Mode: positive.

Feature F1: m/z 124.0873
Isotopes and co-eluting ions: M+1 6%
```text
53.039   1
56.050   6 C3H6N+ (C3H4N2 lost)
79.002   1
80.050   2 C5H6N+ (CH4N2 lost)
83.061   17 C4H7N2+ (C2H3N lost)
84.045   1
96.045   3
107.061   1 C6H7N2+ (NH3 lost)
124.087   100 C6H10N3+ (precursor)
```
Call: The ion is C6H10N3+. Observed at 605 s. CE 60.

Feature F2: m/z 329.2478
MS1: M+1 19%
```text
55.055   26 C4H7+
67.055   62 C5H7+
72.938   8
79.055   62 C6H7+
81.071   51 C6H9+
91.055   100 C7H7+
93.070   53 C7H9+
95.050   21 C6H7O+
95.086   22 C7H11+
98.985   14
105.070   60 C8H9+
107.086   23 C8H11+
109.102   7 C8H13+
117.070   34 C9H9+
119.086   30 C9H11+
121.102   14 C9H13+
129.070   14 C10H9+
131.086   40 C10H11+ (C12H22O2 lost)
133.101   23 C10H13+ (C12H20O2 lost)
143.086   7 C11H11+ (C11H22O2 lost)
145.102   26 C11H13+ (C11H20O2 lost)
147.117   13 C11H15+ (C11H18O2 lost)
159.117   15 C12H15+ (C10H18O2 lost)
161.133   8 C12H17+ (C10H16O2 lost)
175.149   8 C13H19+ (C9H14O2 lost)
180.889   12
226.894   16
329.246   39 C22H33O2+ (precursor)
```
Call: Level 3: C22H32O2 | [M+H]+ | FA 22:6 or isomer. Observed at 609 s. CE 60.

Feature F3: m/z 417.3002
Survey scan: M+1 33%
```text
55.055   32 C4H7+
59.050   16 C3H7O+
67.055   33 C5H7+
69.071   22 C5H9+
79.055   23 C6H7+
81.071   29 C6H9+
87.045   8 C4H7O2+
91.055   30 C7H7+
93.070   18 C7H9+
95.050   7 C6H7O+
95.086   24 C7H11+
105.070   19 C8H9+
107.086   18 C8H11+
109.102   12 C8H13+
119.086   17 C9H11+
121.102   11 C9H13+
122.073   6
137.096   22 C9H13O+
146.096   9
149.096   23 C10H13O+
163.112   9 C11H15O+
165.091   100 C10H13O2+
175.112   8 C12H15O+
177.091   16 C11H13O2+
189.091   7 C12H13O2+
203.106   12
205.122   12
399.291   8 C26H39O3+ (H2O lost)
```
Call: The ion is C26H41O4+. Observed at 611 s. CE 60.
Chance of each structure for C26H40O4 [M+H]+: CC(C)=CCCC(C)=CCOCCOCC1(C)CCc2c(C)c(O)c(C)c(C)c2O1: 0.08 | CC(=CCCCCC(C)C(=O)O)CCCC1(C)CCc2c(C)c(O)c(C)c(C)c2O1: 0.06 | other: 0.86

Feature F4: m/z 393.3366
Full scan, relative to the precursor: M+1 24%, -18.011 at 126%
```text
55.055   12 C4H7+
57.071   9 C4H9+
67.055   10 C5H7+
69.071   5 C5H9+
95.050   10 C6H7O+
123.044   100 C7H7O2+
361.273   3
375.328   3
376.260   4
```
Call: Ion C25H45O3+, likely [M+H]+ of C25H44O3; structure open. Observed at 611 s. CE 60.
Chance of each structure for C25H44O3 [M+H]+: 5-(2-hydroxynonadecyl)benzene-1,3-diol, CCCCCCCCCCCCCCCCCC(O)Cc1cc(O)cc(O)c1 (in silico): 0.10 | other: 0.90

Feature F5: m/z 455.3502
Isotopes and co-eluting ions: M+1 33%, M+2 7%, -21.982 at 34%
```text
53.039   5 C4H5+
55.055   29 C4H7+
67.055   41 C5H7+
69.071   11 C5H9+
79.055   38 C6H7+
81.071   68 C6H9+
91.055   12 C7H7+
93.071   32 C7H9+
95.050   5 C6H7O+
95.086   42 C7H11+
99.027   9
105.070   31 C8H9+
107.086   20 C8H11+
109.102   22 C8H13+
119.085   18 C9H11+
121.102   7 C9H13+
123.117   9 C9H15+
133.102   8 C10H13+
137.097   7 C9H13O+
141.072   17
165.091   66 C10H13O2+
295.161   6
355.830   6
390.152   6
455.352   100 C30H47O3+ (precursor)
```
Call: Precursor ion composition C30H47O3+; no structure assigned. Observed at 630 s. CE 60.

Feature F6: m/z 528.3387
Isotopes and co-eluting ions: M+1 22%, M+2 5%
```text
57.071   4 C4H9+
59.050   66 C3H7O+
70.937   5
73.029   63 C3H5O2+
84.960   4
87.045   100 C4H7O2+
89.061   9 C4H9O2+
99.979   4
119.994   5
261.286   4
271.054   4
355.077   5
390.664   5
```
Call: Ion C24H50NO11+, likely [M+NH4]+ of C24H46O11; structure open. Observed at 631 s. CE 60.

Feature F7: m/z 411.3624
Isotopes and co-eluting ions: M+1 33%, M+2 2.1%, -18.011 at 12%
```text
55.055   54 C4H7+
67.055   66 C5H7+
69.071   35 C5H9+
79.055   56 C6H7+
81.071   75 C6H9+
83.086   14 C6H11+
91.055   69 C7H7+
93.071   67 C7H9+
95.050   15 C6H7O+
95.086   86 C7H11+
105.070   100 C8H9+
107.086   69 C8H11+
109.102   61 C8H13+
117.070   14 C9H9+
119.086   86 C9H11+
121.102   46 C9H13+
123.117   15 C9H15+
131.086   16 C10H11+
133.101   51 C10H13+
135.117   46 C10H15+
145.101   17 C11H13+
147.117   30 C11H15+
149.133   12 C11H17+
159.117   12 C12H15+
161.133   21 C12H17+
175.148   12 C13H19+
203.180   33 C15H23+
411.361   17 C29H47O+ (precursor)
```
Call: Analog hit: Protopanaxadiol | CC(C)=CCCC(C)(O)C1CCC2(C)C1C(O)CC1C3(C)CCC(O)C(C)(C)C3CCC12C | [M+H-2H2O]+ | delta -14.0157 | -CH2. Ion formula C29H47O+. Observed at 639 s. CE 60.

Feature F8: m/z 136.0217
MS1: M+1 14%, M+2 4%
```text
65.039   4 C5H5+ (C2HNS lost)
91.055   3
95.050   4
109.011   22 C6H5S+ (HCN lost)
136.022   100 C7H6NS+ (precursor)
```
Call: The ion is C7H6NS+. Class: Benzothiazoles. Observed at 643 s. CE 60.

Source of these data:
Organism: Rattus norvegicus
Mass spectrometer: Thermo Q Exactive Orbitrap
Material: feces
Treatment: normal saline (control)
Health: healthy control
Sample metadata: duration: 2 weeks; concentration: 0.90%
Project: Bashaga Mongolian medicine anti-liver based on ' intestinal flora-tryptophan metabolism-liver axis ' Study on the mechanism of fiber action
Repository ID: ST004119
